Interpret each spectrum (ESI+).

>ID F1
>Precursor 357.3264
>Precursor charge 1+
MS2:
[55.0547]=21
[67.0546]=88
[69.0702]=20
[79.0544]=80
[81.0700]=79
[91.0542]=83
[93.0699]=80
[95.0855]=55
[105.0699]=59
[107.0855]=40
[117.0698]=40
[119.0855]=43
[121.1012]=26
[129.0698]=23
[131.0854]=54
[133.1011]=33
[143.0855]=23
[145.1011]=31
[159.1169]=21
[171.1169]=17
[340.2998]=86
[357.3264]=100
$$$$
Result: Likely formula C24H40N2 ([M+H]+, ion C24H41N2+). RT 272 s.
Assigned peaks: 55.0547 C4H7+ | 67.0546 C5H7+ | 69.0702 C5H9+ | 79.0544 C6H7+ | 81.0700 C6H9+ | 91.0542 C7H7+ | 93.0699 C7H9+ | 95.0855 C7H11+ | 105.0699 C8H9+ | 107.0855 C8H11+ | 117.0698 C9H9+ | 119.0855 C9H11+ | 121.1012 C9H13+ | 129.0698 C10H9+ | 131.0854 C10H11+ | 133.1011 C10H13+ | 143.0855 C11H11+ | 145.1011 C11H13+ | 159.1169 C12H15+ | 171.1169 C13H15+ | 340.2998 C24H38N+ (loss of NH3) | 357.3264 C24H41N2+ (precursor)

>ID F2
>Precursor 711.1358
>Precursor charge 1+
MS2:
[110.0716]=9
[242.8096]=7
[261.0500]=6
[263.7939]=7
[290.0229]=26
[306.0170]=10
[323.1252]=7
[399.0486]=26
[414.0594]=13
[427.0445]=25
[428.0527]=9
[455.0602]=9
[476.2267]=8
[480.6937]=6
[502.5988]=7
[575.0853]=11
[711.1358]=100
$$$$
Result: No confident match or formula. RT 272 s.

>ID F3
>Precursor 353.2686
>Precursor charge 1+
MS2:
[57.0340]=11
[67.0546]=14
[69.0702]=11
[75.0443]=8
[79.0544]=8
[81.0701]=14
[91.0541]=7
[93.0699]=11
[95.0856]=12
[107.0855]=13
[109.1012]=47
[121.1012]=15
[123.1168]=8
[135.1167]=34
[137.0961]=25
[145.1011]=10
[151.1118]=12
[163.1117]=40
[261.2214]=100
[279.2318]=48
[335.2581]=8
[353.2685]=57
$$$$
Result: Tentative: MG 18:3 (C21H36O4, [M+H]+). Compound class: monoacylglycerol. RT 274 s.
Assigned peaks: 79.0544 C6H7+ | 81.0701 C6H9+ | 91.0541 C7H7+ | 93.0699 C7H9+ | 95.0856 C7H11+ | 107.0855 C8H11+ | 109.1012 C8H13+ | 121.1012 C9H13+ | 123.1168 C9H15+ | 135.1167 C10H15+ | 137.0961 C9H13O+ | 145.1011 C11H13+ | 261.2214 C18H29O+ (loss of C3H8O3) | 279.2318 C18H31O2+ (loss of C3H6O2) | 335.2581 C21H35O3+ (loss of H2O) | 353.2685 C21H37O4+ (precursor)

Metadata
Source given for the study: environmental samples
Mass spectrometer: Q Exactive
Preparation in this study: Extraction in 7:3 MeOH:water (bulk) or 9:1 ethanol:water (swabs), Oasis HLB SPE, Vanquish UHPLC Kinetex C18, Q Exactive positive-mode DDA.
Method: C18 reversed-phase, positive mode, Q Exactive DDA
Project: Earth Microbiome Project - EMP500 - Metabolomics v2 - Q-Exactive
